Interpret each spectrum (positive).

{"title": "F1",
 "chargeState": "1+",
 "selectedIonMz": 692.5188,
 "peaks": [[552.505, 47], [551.501, 100, "C35H67O4+"], [550.487, 47], [549.482, 95], [389.207, 13], [363.247, 11], [327.223, 12], [313.273, 15, "C19H37O3+"], [280.267, 15, "C18H34NO+"], [240.241, 11], [239.240, 11], [237.220, 15, "C16H29O+"], [233.222, 11], [137.133, 12, "C10H17+"], [123.114, 15], [121.098, 11], [97.101, 14, "C7H13+"], [81.068, 14]]}
Call: PE 32:0, C37H74NO8P, [M+H]+; phosphatidylethanolamine by its class-specific fragments. Only the total of carbons and double bonds is known. Elutes at 533 s.

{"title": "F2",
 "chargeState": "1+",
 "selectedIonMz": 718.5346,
 "peaks": [[580.531, 7, "C36H70NO4+"], [579.524, 11], [578.520, 54], [577.515, 100], [575.502, 6], [549.484, 15], [447.291, 5], [339.290, 6, "C21H39O3+"], [327.289, 5, "C20H39O3+"], [309.297, 7], [308.295, 6, "C20H38NO+"], [282.278, 5, "C18H36NO+"], [265.252, 7, "C18H33O+"], [180.041, 4, "C5H11NO4P+"], [135.115, 4], [123.115, 5, "C9H15+"], [109.101, 7, "C8H13+"], [95.085, 10, "C7H11+"]]}
Call: Fragments are those of a phosphatidylethanolamine. Mass fits PE 34:1, C39H76NO8P, as [M+H]+. Only the total of carbons and double bonds is known. Elutes at 562 s.

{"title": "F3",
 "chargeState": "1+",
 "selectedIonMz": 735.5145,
 "peaks": [[591.522, 12], [565.505, 14], [564.605, 5], [564.503, 40], [563.501, 100], [413.267, 5, "C19H42O7P+"], [339.283, 13], [327.236, 4, "C22H31O2+"], [300.263, 5], [299.258, 13, "C18H35O3+"], [266.260, 6], [265.252, 9, "C18H33O+"], [251.234, 7, "C17H31O+"], [225.220, 12, "C15H29O+"], [165.167, 5], [109.100, 6, "C8H13+"], [97.101, 7, "C7H13+"], [95.085, 4, "C7H11+"]]}
Call: C39H76O10P+; most likely C39H75O10P as [M+H]+. No structure assigned. Elutes at 476 s.

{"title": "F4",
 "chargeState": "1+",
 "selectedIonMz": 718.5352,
 "peaks": [[579.526, 15], [578.518, 53, "C36H68NO4+"], [577.516, 100, "C37H69O4+"], [576.502, 15], [575.500, 37], [550.484, 8, "C34H64NO4+"], [549.488, 11, "C35H65O4+"], [339.284, 9], [327.233, 6], [308.295, 16, "C20H38NO+"], [265.251, 26, "C18H33O+"], [239.235, 8, "C16H31O+"], [230.118, 7, "C14H16NO2+"], [194.998, 9], [123.117, 8, "C9H15+"], [95.087, 10, "C7H11+"], [83.087, 10, "C6H11+"], [81.072, 6, "C6H9+"]]}
Call: PE 34:1, C39H76NO8P, [M+H]+; phosphatidylethanolamine by its class-specific fragments. Only the total of carbons and double bonds is known. Elutes at 500 s.

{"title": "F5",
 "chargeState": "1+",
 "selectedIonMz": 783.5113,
 "peaks": [[783.509, 27, "C41H77NaO10P+ (precursor)"], [781.546, 2], [779.544, 4], [612.501, 4], [611.497, 8], [592.521, 2], [591.523, 3], [590.519, 9], [589.517, 18], [325.269, 2], [265.250, 3], [197.010, 3], [196.005, 5], [195.003, 100, "C3H9NaO6P+"], [176.991, 4], [149.135, 5], [137.131, 3], [95.086, 3]]}
Call: C41H77NaO10P+; most likely C41H77O10P as [M+Na]+. No structure assigned. Elutes at 503 s.

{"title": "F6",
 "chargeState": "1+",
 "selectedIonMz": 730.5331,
 "peaks": [[672.458, 5, "C36H67NO8P+ (C4H10 lost)"], [593.554, 4, "C38H73O4+"], [592.529, 4], [591.528, 9], [590.521, 52], [589.620, 4], [589.517, 100, "C38H69O4+"], [339.291, 7, "C21H39O3+"], [294.279, 8, "C19H36NO+"], [265.253, 13, "C18H33O+"], [251.233, 7], [195.002, 8], [184.071, 6], [163.144, 6], [135.119, 5, "C10H15+"], [111.118, 4, "C8H15+"], [108.084, 5], [95.085, 4, "C7H11+"]]}
Call: The ion is C40H77NO8P+. Elutes at 532 s.

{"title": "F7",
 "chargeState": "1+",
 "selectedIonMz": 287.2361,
 "peaks": [[287.235, 100, "C20H31O+ (precursor)"], [285.219, 39], [269.227, 22, "C20H29+ (H2O lost)"], [227.179, 18, "C17H23+ (C3H8O lost)"], [213.161, 39], [199.149, 23, "C15H19+ (C5H12O lost)"], [185.133, 30, "C14H17+"], [175.148, 17, "C13H19+"], [171.116, 28, "C13H15+"], [161.098, 18, "C11H13O+"], [157.099, 32], [147.117, 47, "C11H15+"], [143.086, 20, "C11H11+"], [133.101, 35, "C10H13+"], [121.101, 20, "C9H13+"], [119.085, 23, "C9H11+"], [107.086, 34, "C8H11+"], [105.070, 18, "C8H9+"]]}
Call: The ion is C20H31O+. Elutes at 485 s.

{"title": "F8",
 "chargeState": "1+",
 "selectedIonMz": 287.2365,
 "peaks": [[287.237, 100, "C20H31O+ (precursor)"], [285.220, 23], [269.231, 13], [231.175, 14, "C16H23O+ (C4H8 lost)"], [213.164, 14, "C16H21+ (C4H10O lost)"], [199.147, 14, "C15H19+ (C5H12O lost)"], [189.163, 13, "C14H21+ (C6H10O lost)"], [187.147, 16, "C14H19+"], [147.116, 14, "C11H15+"], [135.080, 64, "C9H11O+"], [123.116, 13, "C9H15+"], [121.100, 18, "C9H13+"], [119.084, 18, "C9H11+"], [117.066, 15], [109.101, 17, "C8H13+"], [107.083, 15], [105.069, 15, "C8H9+"], [95.086, 24, "C7H11+"]]}
Call: The ion is C20H31O+. Elutes at 495 s.

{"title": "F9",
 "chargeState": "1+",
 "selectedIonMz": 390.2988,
 "peaks": [[277.140, 5], [245.180, 4], [243.217, 4], [167.087, 6], [166.086, 23, "C9H12NO2+"], [165.035, 4], [149.138, 5], [149.057, 7], [149.022, 6], [131.048, 15, "C9H7O+"], [121.082, 7], [120.081, 100, "C8H10N+"], [110.104, 4], [107.051, 5, "C7H7O+"], [104.060, 5], [103.053, 6, "C8H7+"], [95.084, 10, "C7H11+"], [93.071, 5]]}
Call: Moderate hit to Phe-C15:0, CCCCCCCCCCCCCCC(=O)NC(Cc1ccccc1)C(=O)O; C24H39NO3 as [M+H]+. The formula is firmer than the structure. Branching and double-bond position are not determined by this spectrum. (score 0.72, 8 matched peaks). Elutes at 486 s.

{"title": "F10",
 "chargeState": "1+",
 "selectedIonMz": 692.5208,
 "peaks": [[689.546, 11], [621.423, 11], [564.389, 11], [553.510, 13], [552.503, 43], [551.499, 100], [550.489, 45], [549.486, 65], [523.476, 11, "C33H63O4+"], [389.247, 16, "C20H38O5P+"], [313.268, 11], [282.281, 12, "C18H36NO+"], [239.237, 11, "C16H31O+"], [225.217, 10], [175.130, 11], [125.134, 12, "C9H17+"], [117.089, 21], [95.085, 16, "C7H11+"]]}
Call: Level 3: PE 32:0 | C37H74NO8P | [M+H]+. Only the total of carbons and double bonds is known. Elutes at 541 s.

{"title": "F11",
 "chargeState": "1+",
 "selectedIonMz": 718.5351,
 "peaks": [[579.536, 18, "C37H71O4+"], [578.520, 47], [577.516, 100, "C37H69O4+"], [576.507, 16, "C33H71NO4P+"], [575.498, 19], [549.486, 11], [394.331, 13, "C24H44NO3+"], [313.274, 7, "C19H37O3+"], [308.296, 9, "C20H38NO+"], [265.257, 10], [248.243, 9], [239.237, 7, "C16H31O+"], [195.002, 9], [149.134, 9, "C11H17+"], [135.114, 9], [123.116, 10, "C9H15+"], [97.102, 11, "C7H13+"], [95.086, 12, "C7H11+"]]}
Call: The ion is C39H77NO8P+. Elutes at 492 s.

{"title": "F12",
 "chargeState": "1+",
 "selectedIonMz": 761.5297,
 "peaks": [[591.523, 13], [590.518, 48], [589.516, 100], [339.289, 9, "C21H39O3+"], [326.279, 4], [325.271, 9, "C20H37O3+"], [265.252, 13, "C18H33O+"], [251.235, 17, "C17H31O+"], [195.002, 10], [163.146, 4], [155.006, 4], [149.132, 8, "C11H17+"], [135.117, 5, "C10H15+"], [123.115, 6, "C9H15+"], [121.100, 4], [109.100, 9, "C8H13+"], [97.102, 4], [95.086, 7, "C7H11+"]]}
Call: C41H78O10P+; most likely C41H77O10P as [M+H]+. No structure assigned. Elutes at 533 s.

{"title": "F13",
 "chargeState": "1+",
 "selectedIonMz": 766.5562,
 "peaks": [[597.471, 5, "C35H65O7+"], [593.527, 5, "C34H74O5P+"], [591.524, 6], [590.517, 6, "C37H68NO4+"], [579.528, 15], [578.517, 57, "C36H68NO4+"], [577.515, 100], [576.505, 5], [575.499, 11], [339.283, 6], [313.268, 6], [265.250, 11], [247.240, 6, "C18H31+"], [239.235, 10, "C16H31O+"], [195.002, 27], [166.165, 5], [113.093, 6], [109.103, 7, "C8H13+"]]}
Call: The ion is C40H81NO10P+. Elutes at 563 s.

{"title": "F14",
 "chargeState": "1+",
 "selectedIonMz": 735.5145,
 "peaks": [[735.521, 22, "C39H76O10P+ (precursor)"], [591.517, 9], [565.510, 10], [564.507, 43], [563.501, 100], [339.285, 7], [299.254, 12], [266.259, 7], [265.251, 9, "C18H33O+"], [225.222, 11, "C15H29O+"], [184.073, 10], [149.127, 5], [122.106, 6], [109.102, 6, "C8H13+"], [107.085, 6, "C8H11+"], [97.102, 7, "C7H13+"], [95.085, 7, "C7H11+"], [79.058, 5]]}
Call: C39H76O10P+; most likely C39H75O10P as [M+H]+. No structure assigned. Elutes at 505 s.

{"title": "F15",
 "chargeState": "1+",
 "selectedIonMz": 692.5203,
 "peaks": [[689.423, 8], [623.418, 9], [553.504, 10], [552.501, 30, "C34H66NO4+"], [551.501, 100, "C35H67O4+"], [550.486, 59, "C34H64NO4+"], [549.484, 97], [546.340, 8], [420.167, 10], [335.135, 8], [313.207, 11], [311.256, 10, "C19H35O3+"], [153.125, 8], [137.130, 7], [121.102, 13, "C9H13+"], [109.100, 19, "C8H13+"], [99.080, 11, "C6H11O+"], [85.100, 8, "C6H13+"]]}
Call: Lipid: PE 32:0 (C37H74NO8P, [M+H]+). Only the total of carbons and double bonds is known. Elutes at 534 s.

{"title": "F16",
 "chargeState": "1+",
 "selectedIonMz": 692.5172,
 "peaks": [[690.500, 6], [689.514, 10], [553.505, 9], [552.504, 25], [551.604, 6], [551.500, 100, "C35H67O4+"], [550.486, 6], [549.482, 22], [413.267, 6, "C19H42O7P+"], [391.281, 5], [339.296, 6], [313.273, 7, "C19H37O3+"], [282.279, 9, "C18H36NO+"], [240.237, 5], [239.234, 9], [237.222, 7, "C16H29O+"], [109.101, 12, "C8H13+"], [85.101, 8, "C6H13+"]]}
Call: The ion is C37H75NO8P+. Elutes at 569 s.

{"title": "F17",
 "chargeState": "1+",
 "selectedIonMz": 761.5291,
 "peaks": [[591.521, 10], [590.519, 35], [589.517, 100], [339.287, 6, "C21H39O3+"], [325.274, 9, "C20H37O3+"], [266.254, 3], [265.249, 11], [251.235, 10, "C17H31O+"], [247.238, 7], [233.225, 4], [195.003, 8], [165.161, 3], [137.131, 4], [135.115, 7, "C10H15+"], [123.116, 8, "C9H15+"], [121.101, 6, "C9H13+"], [109.100, 5, "C8H13+"], [95.085, 9, "C7H11+"]]}
Call: C41H78O10P+; most likely C41H77O10P as [M+H]+. No structure assigned. Likely class: Glycerophospholipids. Elutes at 532 s.

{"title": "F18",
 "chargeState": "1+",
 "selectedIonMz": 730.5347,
 "peaks": [[591.524, 20], [590.522, 61, "C34H73NO4P+"], [589.515, 100], [563.503, 10, "C36H67O4+"], [351.244, 8], [325.275, 20, "C20H37O3+"], [294.283, 11], [265.253, 12, "C18H33O+"], [251.236, 11, "C17H31O+"], [247.241, 8, "C18H31+"], [233.227, 9, "C17H29+"], [163.149, 10, "C12H19+"], [137.131, 8, "C10H17+"], [135.117, 10, "C10H15+"], [133.091, 8], [111.117, 11, "C8H15+"], [98.107, 10], [95.088, 8]]}
Call: Level 3: PE 35:2 | C40H76NO8P | [M+H]+. Sum composition; the individual chains are not resolved. Elutes at 498 s.

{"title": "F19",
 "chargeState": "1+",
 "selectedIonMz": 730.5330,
 "peaks": [[728.994, 68], [728.492, 76], [591.528, 9], [590.516, 55, "C37H68NO4+"], [589.517, 100, "C38H69O4+"], [351.251, 6, "C21H35O4+"], [325.271, 7, "C20H37O3+"], [308.293, 5, "C20H38NO+"], [294.280, 5, "C19H36NO+"], [265.253, 10, "C18H33O+"], [195.001, 9], [164.007, 9], [151.148, 5, "C11H19+"], [149.131, 10, "C11H17+"], [123.116, 6, "C9H15+"], [96.092, 5], [95.087, 5, "C7H11+"], [93.071, 7, "C7H9+"]]}
Call: Best ion formula, uncertain: C40H77NO8P+. Elutes at 551 s.

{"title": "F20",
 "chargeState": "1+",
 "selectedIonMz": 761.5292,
 "peaks": [[591.523, 6], [590.519, 38], [589.517, 100], [340.289, 4], [339.286, 7, "C21H39O3+"], [325.272, 5, "C20H37O3+"], [265.252, 7, "C18H33O+"], [251.235, 10, "C17H31O+"], [233.222, 4], [195.002, 11], [191.178, 4], [149.131, 4, "C11H17+"], [135.116, 5, "C10H15+"], [121.101, 7, "C9H13+"], [111.117, 6, "C8H15+"], [109.101, 5, "C8H13+"], [97.101, 3], [95.085, 7, "C7H11+"]]}
Call: C41H78O10P+; most likely C41H77O10P as [M+H]+. No structure assigned. Likely class: Glycerophospholipids. Elutes at 501 s.

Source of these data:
Source given for the study: environmental samples
Instrument: maXis
Preparation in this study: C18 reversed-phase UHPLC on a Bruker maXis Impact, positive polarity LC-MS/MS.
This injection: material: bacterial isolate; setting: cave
Data set: Cave Bacteria Metabolic Profiling
Accession: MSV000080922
